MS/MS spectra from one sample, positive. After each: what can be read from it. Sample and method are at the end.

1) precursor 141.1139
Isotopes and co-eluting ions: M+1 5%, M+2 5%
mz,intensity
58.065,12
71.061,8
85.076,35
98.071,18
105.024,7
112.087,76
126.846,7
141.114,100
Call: [M+H]+, C6H12N4, C1N2CN3CN1CN(C2)C3, Methenamine [level 2]. Class: Organoheterocyclic compounds > Triazinanes. Observed at 25.1 min. CE 40.
Annotated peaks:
- 58.065 = C3H8N+
- 71.061 = C3H7N2+
- 85.076 = C4H9N2+
- 98.071 = C4H8N3+
- 112.087 = C5H10N3+
- 141.114 = precursor

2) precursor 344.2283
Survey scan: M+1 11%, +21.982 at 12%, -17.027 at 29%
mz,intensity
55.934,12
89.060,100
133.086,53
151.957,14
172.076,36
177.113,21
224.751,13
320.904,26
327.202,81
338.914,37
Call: heptaethylene glycol, OCCOCCOCCOCCOCCOCCOCCO or a close isomer (C14H30O8, [M+NH4]+). Likely class: Organooxygen compounds. Confidence 0.92. Observed at 25.0 min. CE 40.
Possible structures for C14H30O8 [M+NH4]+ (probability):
- heptaethylene glycol, OCCOCCOCCOCCOCCOCCOCCO: 0.45
- not listed: 0.55
Annotated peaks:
- 89.060 = C4H9O2+
- 133.086 = C6H13O3+
- 177.113 = C8H17O4+
- 327.202 = C14H31O8+

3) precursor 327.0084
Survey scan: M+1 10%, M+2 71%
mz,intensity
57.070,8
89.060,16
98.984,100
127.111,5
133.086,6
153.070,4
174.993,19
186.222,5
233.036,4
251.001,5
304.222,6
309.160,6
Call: The ion is C9H19Cl3O4P+. Likely class: Organic phosphoric acids and derivatives. Confidence 0.98. Observed at 25.0 min. CE 40.
Possible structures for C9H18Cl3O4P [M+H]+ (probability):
- Tris(1-chloro-2-propyl)phosphate, CC(CCl)OP(=O)(OC(C)CCl)OC(C)CCl: 0.28
- bis(1-chloropropan-2-yl) 2-chloropropyl phosphate, CC(Cl)COP(=O)(OC(C)CCl)OC(C)CCl: 0.05
- Tris(2-chloropropyl) phosphate, CC(Cl)COP(=O)(OCC(C)Cl)OCC(C)Cl: 0.04
- not listed: 0.63
Annotated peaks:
- 57.070 = C4H9+
- 127.111 = C8H15O+

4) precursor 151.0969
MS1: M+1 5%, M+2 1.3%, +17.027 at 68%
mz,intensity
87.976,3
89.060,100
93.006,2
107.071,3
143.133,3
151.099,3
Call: The ion is C6H15O4+. Confidence 1.00. Observed at 25.1 min. CE 40.
Annotated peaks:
- 89.060 = C4H9O2+
- 151.099 = precursor

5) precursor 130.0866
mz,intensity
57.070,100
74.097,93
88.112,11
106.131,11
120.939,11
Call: The ion is C6H12NO2+. Confidence 0.98. Observed at 25.0 min. CE 40.
Annotated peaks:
- 57.070 = C4H9+
- 74.097 = C4H12N+

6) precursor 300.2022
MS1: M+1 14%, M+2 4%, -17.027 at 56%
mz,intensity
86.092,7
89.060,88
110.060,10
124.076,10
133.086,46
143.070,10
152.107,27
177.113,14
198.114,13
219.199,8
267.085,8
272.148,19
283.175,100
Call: The ion is C12H30NO7+. Likely class: Organooxygen compounds. Confidence 0.99. Observed at 25.0 min. CE 40.
Annotated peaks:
- 89.060 = C4H9O2+
- 133.086 = C6H13O3+
- 143.070 = C7H11O3+
- 152.107 = C9H14NO+
- 198.114 = C10H16NO3+
- 283.175 = C12H27O7+

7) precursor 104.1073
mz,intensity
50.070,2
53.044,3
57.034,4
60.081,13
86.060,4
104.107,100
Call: The ion is C5H14NO+. Confidence 1.00. Observed at 24.9 min. CE 40.
Annotated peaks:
- 57.034 = C3H5O+
- 60.081 = C3H10N+
- 104.107 = precursor

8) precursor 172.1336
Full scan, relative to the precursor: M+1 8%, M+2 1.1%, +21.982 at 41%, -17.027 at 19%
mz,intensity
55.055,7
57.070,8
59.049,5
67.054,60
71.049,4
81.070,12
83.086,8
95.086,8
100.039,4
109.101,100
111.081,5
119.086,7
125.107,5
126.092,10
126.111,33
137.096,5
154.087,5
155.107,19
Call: The ion is C9H18NO2+. Confidence 1.00. Observed at 24.9 min. CE 40.
Annotated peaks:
- 55.055 = C4H7+
- 57.070 = C4H9+
- 59.049 = C3H7O+
- 67.054 = C5H7+
- 81.070 = C6H9+
- 83.086 = C6H11+
- 95.086 = C7H11+
- 109.101 = C8H13+
- 111.081 = C7H11O+
- 119.086 = C9H11+
- 137.096 = C9H13O+
- 155.107 = C9H15O2+

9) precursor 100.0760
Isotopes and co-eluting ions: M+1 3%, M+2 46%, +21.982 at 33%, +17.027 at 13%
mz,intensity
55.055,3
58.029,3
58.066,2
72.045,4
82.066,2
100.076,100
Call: The ion is C5H10NO+. Confidence 0.99. Observed at 25.1 min. CE 40.
Annotated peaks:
- 55.055 = C4H7+
- 58.029 = C2H4NO+
- 58.066 = C3H8N+
- 72.045 = C3H6NO+
- 82.066 = C5H8N+
- 100.076 = precursor

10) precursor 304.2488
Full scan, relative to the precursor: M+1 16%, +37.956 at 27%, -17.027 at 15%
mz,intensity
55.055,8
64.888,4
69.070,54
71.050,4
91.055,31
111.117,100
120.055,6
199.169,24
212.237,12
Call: The ion is C16H34NO4+. Likely class: Carboxylic acids and derivatives. Confidence 1.00. Observed at 25.0 min. CE 40.
Annotated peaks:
- 55.055 = C4H7+
- 69.070 = C5H9+
- 71.050 = C4H7O+
- 91.055 = C7H7+
- 111.117 = C8H15+
- 199.169 = C12H23O2+
- 212.237 = C14H30N+

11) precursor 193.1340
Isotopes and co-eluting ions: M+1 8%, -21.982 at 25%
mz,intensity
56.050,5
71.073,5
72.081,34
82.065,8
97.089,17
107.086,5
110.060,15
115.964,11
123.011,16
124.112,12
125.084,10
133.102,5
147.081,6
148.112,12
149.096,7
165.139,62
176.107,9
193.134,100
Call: The ion is C11H17N2O+. Confidence 0.94. Observed at 25.0 min. CE 40.
Annotated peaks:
- 56.050 = C3H6N+
- 72.081 = C4H10N+
- 82.065 = C5H8N+
- 107.086 = C8H11+
- 110.060 = C6H8NO+
- 124.112 = C8H14N+
- 133.102 = C10H13+
- 147.081 = C10H11O+
- 148.112 = C10H14N+
- 149.096 = C10H13O+
- 165.139 = C10H17N2+
- 176.107 = C11H14NO+
- 193.134 = precursor

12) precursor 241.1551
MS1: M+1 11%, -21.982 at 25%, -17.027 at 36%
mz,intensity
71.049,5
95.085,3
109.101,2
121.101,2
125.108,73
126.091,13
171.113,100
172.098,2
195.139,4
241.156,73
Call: The ion is C12H21N2O3+. Likely class: Carboxylic acids and derivatives. Confidence 0.91. Observed at 25.0 min. CE 40.
Annotated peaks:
- 71.049 = C4H7O+
- 125.108 = C7H13N2+
- 126.091 = C7H12NO+
- 171.113 = C8H15N2O2+
- 241.156 = precursor

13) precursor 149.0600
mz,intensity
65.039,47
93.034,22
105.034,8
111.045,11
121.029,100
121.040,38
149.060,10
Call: The ion is C9H9O2+. Confidence 1.00. Observed at 25.0 min. CE 40.
Possible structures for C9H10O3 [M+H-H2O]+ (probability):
- Ethyl salicylate, CCOC(=O)c1ccccc1O: 0.11
- 2-Ethoxybenzoic acid, CCOc1ccccc1C(=O)O: 0.03
- not listed: 0.86
Annotated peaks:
- 65.039 = C5H5+
- 93.034 = C6H5O+
- 105.034 = C7H5O+
- 111.045 = C6H7O2+
- 121.029 = C7H5O2+
- 149.060 = precursor

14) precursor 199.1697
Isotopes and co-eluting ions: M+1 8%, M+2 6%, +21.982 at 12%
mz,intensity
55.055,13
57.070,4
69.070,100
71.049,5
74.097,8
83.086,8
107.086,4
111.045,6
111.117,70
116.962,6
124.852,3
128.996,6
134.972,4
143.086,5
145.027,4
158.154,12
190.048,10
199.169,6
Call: The ion is C12H23O2+. Confidence 1.00. Observed at 25.0 min. CE 40.
Annotated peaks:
- 55.055 = C4H7+
- 57.070 = C4H9+
- 69.070 = C5H9+
- 71.049 = C4H7O+
- 83.086 = C6H11+
- 107.086 = C8H11+
- 111.117 = C8H15+
- 199.169 = precursor

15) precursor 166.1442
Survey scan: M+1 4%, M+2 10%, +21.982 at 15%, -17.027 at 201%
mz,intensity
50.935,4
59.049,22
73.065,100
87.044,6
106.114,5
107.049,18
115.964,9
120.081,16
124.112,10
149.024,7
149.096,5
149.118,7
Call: C7H20NO3+; most likely C7H16O3 as [M+NH4]+. No structure assigned. Likely class: Organooxygen compounds. Confidence 0.92. Observed at 25.1 min. CE 40.
Possible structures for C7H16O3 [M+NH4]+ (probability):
- 1-(1-methoxypropan-2-yloxy)propan-2-ol, COCC(C)OCC(C)O: 0.13
- 1-(2-methoxypropoxy)propan-2-ol, COC(C)COCC(C)O: 0.04
- 2-(1-methoxypropan-2-yloxy)propan-1-ol, COCC(C)OC(C)CO: 0.04
- 1-ethoxy-2-(2-methoxyethoxy)ethane, CCOCCOCCOC: 0.03
- not listed: 0.76
Annotated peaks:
- 59.049 = C3H7O+
- 73.065 = C4H9O+
- 87.044 = C4H7O2+
- 149.118 = C7H17O3+

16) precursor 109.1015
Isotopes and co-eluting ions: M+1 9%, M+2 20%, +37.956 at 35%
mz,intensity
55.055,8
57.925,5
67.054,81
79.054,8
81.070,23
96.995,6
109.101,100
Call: The ion is C8H13+. Confidence 1.00. Observed at 25.0 min. CE 40.
Annotated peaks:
- 55.055 = C4H7+
- 67.054 = C5H7+
- 79.054 = C6H7+
- 81.070 = C6H9+
- 109.101 = precursor

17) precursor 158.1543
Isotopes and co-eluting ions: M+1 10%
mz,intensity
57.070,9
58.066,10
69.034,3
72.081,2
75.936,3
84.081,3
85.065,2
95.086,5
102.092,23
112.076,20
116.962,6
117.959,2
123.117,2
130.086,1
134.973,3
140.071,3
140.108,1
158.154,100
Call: The ion is C9H20NO+. Confidence 0.92. Observed at 25.0 min. CE 40.
Annotated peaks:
- 57.070 = C4H9+
- 58.066 = C3H8N+
- 69.034 = C4H5O+
- 72.081 = C4H10N+
- 84.081 = C5H10N+
- 85.065 = C5H9O+
- 95.086 = C7H11+
- 102.092 = C5H12NO+
- 123.117 = C9H15+
- 158.154 = precursor

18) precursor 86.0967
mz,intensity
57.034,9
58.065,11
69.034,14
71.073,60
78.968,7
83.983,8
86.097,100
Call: The ion is C5H12N+. Likely class: Organonitrogen compounds. Confidence 1.00. Observed at 25.1 min. CE 40.
Possible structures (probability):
- n,n,n-trimethylethenaminium, C=C[N+](C)(C)C as [M]+: 0.21
- 1,1-dimethylazetidin-1-ium, C[N+]1(C)CCC1 as [M]+: 0.05
- 2-ethyl-1-methylaziridine, CCC1CN1C as [M+H]+: 0.04
- not listed: 0.70
Annotated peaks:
- 58.065 = C3H8N+
- 86.097 = precursor

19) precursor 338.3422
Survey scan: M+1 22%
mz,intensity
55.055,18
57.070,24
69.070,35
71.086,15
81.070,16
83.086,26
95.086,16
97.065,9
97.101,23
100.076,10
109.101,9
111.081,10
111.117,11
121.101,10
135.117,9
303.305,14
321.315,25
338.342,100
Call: [M+H]+ of FA 22:1 amide, C22H43NO; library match, given at the level the spectrum supports. Class: fatty acid amide. Observed at 25.0 min. CE 40.
Annotated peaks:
- 55.055 = C4H7+
- 57.070 = C4H9+
- 69.070 = C5H9+
- 71.086 = C5H11+
- 81.070 = C6H9+
- 83.086 = C6H11+
- 95.086 = C7H11+
- 97.065 = C6H9O+
- 97.101 = C7H13+
- 100.076 = C5H10NO+
- 109.101 = C8H13+
- 111.081 = C7H11O+
- 111.117 = C8H15+
- 121.101 = C9H13+
- 135.117 = C10H15+
- 303.305 = C22H39+
- 338.342 = precursor

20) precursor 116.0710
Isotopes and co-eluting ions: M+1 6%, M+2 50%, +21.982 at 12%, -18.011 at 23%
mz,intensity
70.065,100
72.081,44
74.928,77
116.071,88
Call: The ion is C5H10NO2+. Confidence 1.00. Observed at 25.0 min. CE 40.
Possible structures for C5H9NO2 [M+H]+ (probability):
- Proline, O=C(O)C1CCCN1: 0.36
- Allylglycine, C=CCC(N)C(=O)O: 0.04
- not listed: 0.60
Annotated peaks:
- 70.065 = C4H8N+
- 72.081 = C4H10N+
- 116.071 = precursor

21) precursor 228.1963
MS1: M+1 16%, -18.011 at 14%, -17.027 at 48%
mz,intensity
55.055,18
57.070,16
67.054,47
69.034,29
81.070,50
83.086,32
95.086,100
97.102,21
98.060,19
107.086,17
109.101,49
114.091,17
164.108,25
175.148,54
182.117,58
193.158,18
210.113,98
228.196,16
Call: The ion is C13H26NO2+. Confidence 1.00. Observed at 25.0 min. CE 40.
Possible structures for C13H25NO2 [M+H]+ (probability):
- 13-aminotridec-8-enoic acid, NCCCCC=CCCCCCCC(=O)O: 0.12
- not listed: 0.88
Annotated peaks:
- 55.055 = C4H7+
- 57.070 = C4H9+
- 67.054 = C5H7+
- 69.034 = C4H5O+
- 81.070 = C6H9+
- 83.086 = C6H11+
- 95.086 = C7H11+
- 97.102 = C7H13+
- 98.060 = C5H8NO+
- 107.086 = C8H11+
- 109.101 = C8H13+
- 114.091 = C6H12NO+
- 175.148 = C13H19+
- 228.196 = precursor

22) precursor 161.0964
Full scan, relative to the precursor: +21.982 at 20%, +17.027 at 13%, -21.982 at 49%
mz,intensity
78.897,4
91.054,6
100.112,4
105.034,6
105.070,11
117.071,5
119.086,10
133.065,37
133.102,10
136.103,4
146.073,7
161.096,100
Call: The ion is C11H13O+. Possibly formed in the source. Confidence 1.00. Observed at 25.1 min. CE 40.
Annotated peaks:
- 91.054 = C7H7+
- 105.034 = C7H5O+
- 105.070 = C8H9+
- 117.071 = C9H9+
- 119.086 = C9H11+
- 133.065 = C9H9O+
- 133.102 = C10H13+
- 146.073 = C10H10O+•
- 161.096 = precursor

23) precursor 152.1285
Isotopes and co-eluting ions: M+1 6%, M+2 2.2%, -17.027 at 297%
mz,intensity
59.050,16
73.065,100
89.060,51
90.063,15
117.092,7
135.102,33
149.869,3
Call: C6H18NO3+; most likely C6H14O3 as [M+NH4]+. No structure assigned. Likely class: Organooxygen compounds. Confidence 0.97. Observed at 25.0 min. CE 40.
Possible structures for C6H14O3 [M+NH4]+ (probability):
- 2-(2-Ethoxyethoxy)ethanol, CCOCCOCCO: 0.60
- not listed: 0.40
Annotated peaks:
- 59.050 = C3H7O+
- 73.065 = C4H9O+
- 89.060 = C4H9O2+
- 117.092 = C6H13O2+
- 135.102 = C6H15O3+

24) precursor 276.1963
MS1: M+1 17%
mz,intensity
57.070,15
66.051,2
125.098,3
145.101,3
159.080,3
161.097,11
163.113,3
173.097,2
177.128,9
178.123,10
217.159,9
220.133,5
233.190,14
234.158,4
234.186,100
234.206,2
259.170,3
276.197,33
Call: The ion is C17H26NO2+. Confidence 0.93. Observed at 25.0 min. CE 40.
Annotated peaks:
- 57.070 = C4H9+
- 161.097 = C11H13O+
- 177.128 = C12H17O+
- 178.123 = C11H16NO+
- 217.159 = C15H21O+
- 220.133 = C13H18NO2+
- 233.190 = C16H25O+
- 234.186 = C15H24NO+
- 276.197 = precursor

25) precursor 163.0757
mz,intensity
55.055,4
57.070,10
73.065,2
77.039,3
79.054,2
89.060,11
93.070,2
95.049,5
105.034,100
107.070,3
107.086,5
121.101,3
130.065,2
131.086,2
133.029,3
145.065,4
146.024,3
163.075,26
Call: The ion is C10H11O2+. Confidence 1.00. Observed at 24.9 min. CE 40.
Possible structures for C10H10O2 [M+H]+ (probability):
- Benzoylacetone, CC(=O)CC(=O)c1ccccc1: 0.48
- Allyl benzoate, C=CCOC(=O)c1ccccc1: 0.10
- not listed: 0.42
Annotated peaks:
- 55.055 = C4H7+
- 95.049 = C6H7O+
- 105.034 = C7H5O+
- 107.086 = C8H11+
- 163.075 = precursor

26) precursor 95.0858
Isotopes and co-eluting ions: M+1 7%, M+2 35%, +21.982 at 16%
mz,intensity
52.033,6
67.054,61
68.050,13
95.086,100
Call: The ion is C7H11+. Confidence 0.96. Observed at 25.0 min. CE 40.
Annotated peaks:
- 67.054 = C5H7+
- 95.086 = precursor

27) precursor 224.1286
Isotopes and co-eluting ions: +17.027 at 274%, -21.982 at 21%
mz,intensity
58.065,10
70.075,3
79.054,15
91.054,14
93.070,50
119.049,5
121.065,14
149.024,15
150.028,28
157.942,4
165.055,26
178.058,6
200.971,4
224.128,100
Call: The ion is C12H18NO3+. Confidence 1.00. Observed at 25.0 min. CE 40.
Possible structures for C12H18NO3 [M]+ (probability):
- tyrosine betaine, C[N+](C)(C)C(Cc1ccc(O)cc1)C(=O)O: 0.10
- C[N+](C)(C)CC(OC(=O)O)c1ccccc1 (in silico): 0.05
- not listed: 0.85
Annotated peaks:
- 58.065 = C3H8N+
- 79.054 = C6H7+
- 91.054 = C7H7+
- 93.070 = C7H9+
- 119.049 = C8H7O+
- 121.065 = C8H9O+
- 165.055 = C9H9O3+
- 224.128 = precursor

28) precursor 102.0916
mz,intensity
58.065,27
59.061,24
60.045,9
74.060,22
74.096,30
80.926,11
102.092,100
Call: The ion is C5H12NO+. Confidence 1.00. Observed at 25.0 min. CE 40.
Annotated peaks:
- 58.065 = C3H8N+
- 60.045 = C2H6NO+
- 74.060 = C3H8NO+
- 74.096 = C4H12N+
- 102.092 = precursor

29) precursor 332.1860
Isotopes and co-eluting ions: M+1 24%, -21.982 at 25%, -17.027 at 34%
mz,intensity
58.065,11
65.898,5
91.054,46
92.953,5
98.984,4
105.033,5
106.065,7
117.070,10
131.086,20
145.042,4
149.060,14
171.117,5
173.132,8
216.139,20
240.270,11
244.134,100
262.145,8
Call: The ion is C19H26NO4+. Confidence 0.95. Observed at 25.0 min. CE 40.
Annotated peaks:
- 58.065 = C3H8N+
- 91.054 = C7H7+
- 105.033 = C7H5O+
- 106.065 = C7H8N+
- 117.070 = C9H9+
- 131.086 = C10H11+
- 149.060 = C9H9O2+
- 171.117 = C13H15+
- 173.132 = C13H17+
- 216.139 = C14H18NO+
- 244.134 = C15H18NO2+
- 262.145 = C15H20NO3+

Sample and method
Mass spectrometer: Thermo Q Exactive HF-X Orbitrap
Run details: run type: pooled QC; method: positive ion data-dependent MS/MS; material: Blood (serum); chromatography: HILIC; SeQuant ZIC- pHILIC (150 x 2.1mm,5um)
Title: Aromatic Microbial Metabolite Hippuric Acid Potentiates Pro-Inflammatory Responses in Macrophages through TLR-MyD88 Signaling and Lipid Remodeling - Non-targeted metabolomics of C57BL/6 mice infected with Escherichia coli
